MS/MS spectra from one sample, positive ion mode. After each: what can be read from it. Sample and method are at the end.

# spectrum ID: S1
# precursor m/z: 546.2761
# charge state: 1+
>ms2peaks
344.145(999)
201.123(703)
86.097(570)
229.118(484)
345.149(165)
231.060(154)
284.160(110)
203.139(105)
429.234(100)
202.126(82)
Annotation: Ion C23H40N5O10+, likely [M+H]+ of C23H39N5O10; structure open. (p = 0.99). tR 187 s.
Assigned peaks: 86.097 = C5H12N+; 201.123 = C9H17N2O3+; 203.139 = C9H19N2O3+; 231.060 = C6H9N5O5+•; 284.160 = C13H22N3O4+; 344.145 = C14H22N3O7+; 429.234 = C19H33N4O7+ (loss of C4H7NO3)

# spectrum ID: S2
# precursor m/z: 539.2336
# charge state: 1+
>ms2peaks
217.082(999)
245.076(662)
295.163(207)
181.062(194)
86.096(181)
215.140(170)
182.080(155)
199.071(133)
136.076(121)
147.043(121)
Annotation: Ion C24H35N4O10+, likely [M+H]+ of C24H34N4O10; structure open. Class: Polypeptides. (p = 0.96). tR 191 s.
Assigned peaks: 86.096 = C5H12N+; 136.076 = C8H10NO+; 147.043 = C7H5N3O+•; 181.062 = C8H9N2O3+; 182.080 = C7H10N4O2+•; 199.071 = C8H11N2O4+; 215.140 = C10H19N2O3+; 217.082 = C8H13N2O5+
Structure candidates for C24H34N4O10 [M+H]+, most likely first: CCC(C)C(NC(=O)C(CCC(=O)O)NC(=O)C(N)CC(=O)O)C(=O)NC(Cc1ccc(O)cc1)C(=O)O (in silico), p=8%; CC(C)CC(NC(=O)C(CCC(=O)O)NC(=O)C(N)CC(=O)O)C(=O)NC(Cc1ccc(O)cc1)C(=O)O (in silico), p=6%; other, p=86%

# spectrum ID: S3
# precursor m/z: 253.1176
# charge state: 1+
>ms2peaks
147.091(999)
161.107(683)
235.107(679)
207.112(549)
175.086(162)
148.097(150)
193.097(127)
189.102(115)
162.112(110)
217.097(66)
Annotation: Ion C12H17N2O4+, likely [M+H]+ of C12H16N2O4; structure open. (p = 1.00). tR 196 s.
Assigned peaks: 147.091 = C9H11N2+ (loss of C3H6O4); 161.107 = C10H13N2+ (loss of C2H4O4); 189.102 = C11H13N2O+ (loss of CH2O2 + H2O); 207.112 = C11H15N2O2+ (loss of CH2O2)
Structure candidates for C12H16N2O4 [M+H]+, most likely first: 3-ethyl-2,5-pyrazinedipropanoic acid, CCc1nc(CCC(=O)O)cnc1CCC(=O)O, p=43%; Cc1nc(CCC(=O)O)c(C)nc1CCC(=O)O, p=11%; O=C(O)CCCc1cnc(CCCC(=O)O)cn1 (in silico), p=3%; other, p=43%

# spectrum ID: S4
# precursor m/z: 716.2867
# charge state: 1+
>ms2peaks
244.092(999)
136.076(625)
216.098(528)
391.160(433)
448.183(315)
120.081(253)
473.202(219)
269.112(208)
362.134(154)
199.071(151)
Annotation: Ion C32H42N7O12+, likely [M+H]+ of C32H41N7O12; structure open. (p = 0.92). tR 198 s.
Assigned peaks: 120.081 = C8H10N+; 136.076 = C8H10NO+; 216.098 = C8H14N3O4+; 244.092 = C7H12N6O4+•; 391.160 = C17H27O10+
Structure candidates for C32H41N7O12 [M+H]+, most likely first: NC(=O)CC(N)C(=O)NC(CCC(=O)O)C(=O)NC(Cc1ccccc1)C(=O)NCC(=O)NC(Cc1ccc(O)cc1)C(=O)NC(CO)C(=O)O (in silico), p=20%; other, p=80%

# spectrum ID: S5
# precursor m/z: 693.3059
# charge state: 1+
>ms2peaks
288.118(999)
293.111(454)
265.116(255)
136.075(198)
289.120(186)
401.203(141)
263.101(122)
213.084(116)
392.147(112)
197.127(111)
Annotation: Ion C31H45N6O12+, likely [M+H]+ of C31H44N6O12; structure open. (p = 0.93). tR 209 s.
Assigned peaks: 136.075 = C6H8N4+•; 197.127 = C8H15N5O+•; 213.084 = C4H13N4O6+; 265.116 = C8H17N4O6+; 392.147 = C18H22N3O7+

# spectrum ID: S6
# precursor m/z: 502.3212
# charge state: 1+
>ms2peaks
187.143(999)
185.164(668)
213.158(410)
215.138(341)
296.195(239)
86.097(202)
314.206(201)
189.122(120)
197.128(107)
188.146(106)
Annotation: Ion C23H44N5O7+, likely [M+H]+ of C23H43N5O7; structure open. (p = 1.00). tR 212 s.
Assigned peaks: 86.097 = C5H12N+; 197.128 = C8H15N5O+•

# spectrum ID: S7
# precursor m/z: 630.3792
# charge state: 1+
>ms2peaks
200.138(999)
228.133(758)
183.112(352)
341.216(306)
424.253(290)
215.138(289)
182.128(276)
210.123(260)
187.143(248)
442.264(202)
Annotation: Ion C28H52N7O9+, likely [M+H]+ of C28H51N7O9; structure open. Class: Carboxylic acids and derivatives. (p = 0.92). tR 220 s.
Assigned peaks: 182.128 = C7H14N6+•; 183.112 = C7H13N5O+•; 210.123 = C8H14N6O+•; 228.133 = C8H16N6O2+•; 424.253 = C15H34N7O7+; 442.264 = C15H36N7O8+ (loss of C13H16O)

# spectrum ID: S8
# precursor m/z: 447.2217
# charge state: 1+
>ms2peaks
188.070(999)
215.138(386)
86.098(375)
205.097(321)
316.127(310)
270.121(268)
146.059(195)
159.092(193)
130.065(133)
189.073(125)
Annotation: Ion C22H31N4O6+, likely [M+H]+ of C22H30N4O6; structure open. (p = 1.00). tR 228 s.
Assigned peaks: 86.098 = C5H12N+; 130.065 = C9H8N+; 146.059 = C9H8NO+; 159.092 = C10H11N2+; 188.070 = C9H8N4O+•; 270.121 = C12H18N2O5+•
Structure candidates for C22H30N4O6 [M+H]+, most likely first: CC(C)CC(N)C(=O)NC(CCC(=O)O)C(=O)NC(Cc1c[nH]c2ccccc12)C(=O)O, p=46%; Neogen, CCC(C)C(N)C(=O)NC(CCC(=O)O)C(=O)NC(Cc1c[nH]c2ccccc12)C(=O)O, p=15%; other, p=39%

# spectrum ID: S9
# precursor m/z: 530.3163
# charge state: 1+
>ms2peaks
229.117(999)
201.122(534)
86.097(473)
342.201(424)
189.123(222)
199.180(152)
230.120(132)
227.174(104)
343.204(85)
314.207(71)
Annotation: Ion C24H44N5O8+, likely [M+H]+ of C24H43N5O8; structure open. Class: Polypeptides. (p = 0.94). tR 235 s.
Assigned peaks: 86.097 = C5H12N+; 229.117 = C8H15N5O3+•

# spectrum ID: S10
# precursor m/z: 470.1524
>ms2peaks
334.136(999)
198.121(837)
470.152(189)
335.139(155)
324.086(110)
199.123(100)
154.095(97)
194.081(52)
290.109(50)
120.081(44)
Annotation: Unknown. tR 240 s.

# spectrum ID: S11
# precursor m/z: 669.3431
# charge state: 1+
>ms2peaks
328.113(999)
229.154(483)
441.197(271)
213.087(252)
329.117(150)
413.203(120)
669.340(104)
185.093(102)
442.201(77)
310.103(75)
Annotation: Ion C30H49N6O11+, likely [M+H]+ of C30H48N6O11; structure open. (p = 0.94). tR 242 s.
Assigned peaks: 185.093 = C8H13N2O3+; 213.087 = C9H13N2O4+; 669.340 = C30H49N6O11+ (precursor)

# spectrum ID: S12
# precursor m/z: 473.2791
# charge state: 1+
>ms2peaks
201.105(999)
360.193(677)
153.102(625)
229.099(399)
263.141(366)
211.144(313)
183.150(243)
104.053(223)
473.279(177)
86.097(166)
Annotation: Ion C22H41N4O5S+, likely [M+H]+ of C22H40N4O5S; structure open. (p = 0.99). tR 250 s.
Assigned peaks: 86.097 = C5H12N+; 104.053 = C4H10NS+; 153.102 = C8H13N2O+; 183.150 = C10H19N2O+; 201.105 = C9H17N2OS+; 473.279 = C22H41N4O5S+ (precursor)
Structure candidates for C22H40N4O5S [M+H]+, most likely first: CCC(C)C(N)C(=O)N1CCCC1C(=O)NC(CCSC)C(=O)NC(CC(C)C)C(=O)O (in silico), p=4%; CCC(C)C(N)C(=O)N1CCCC1C(=O)NC(CCSC)C(=O)NC(C(=O)O)C(C)CC (in silico), p=4%; CCC(C)C(NC(=O)C(CCSC)NC(=O)C1CCCN1C(=O)C(N)CC(C)C)C(=O)O (in silico), p=3%; other, p=89%

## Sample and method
Source given for the study: food metagenome
MS platform: maXis
Study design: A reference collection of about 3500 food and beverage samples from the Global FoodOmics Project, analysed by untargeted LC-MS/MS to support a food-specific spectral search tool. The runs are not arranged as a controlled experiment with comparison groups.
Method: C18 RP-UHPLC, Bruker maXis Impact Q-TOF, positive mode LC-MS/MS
Extract: ethanol
Material: food and beverage
Dataset: Global Foodomics dataset 3500
Keywords: food
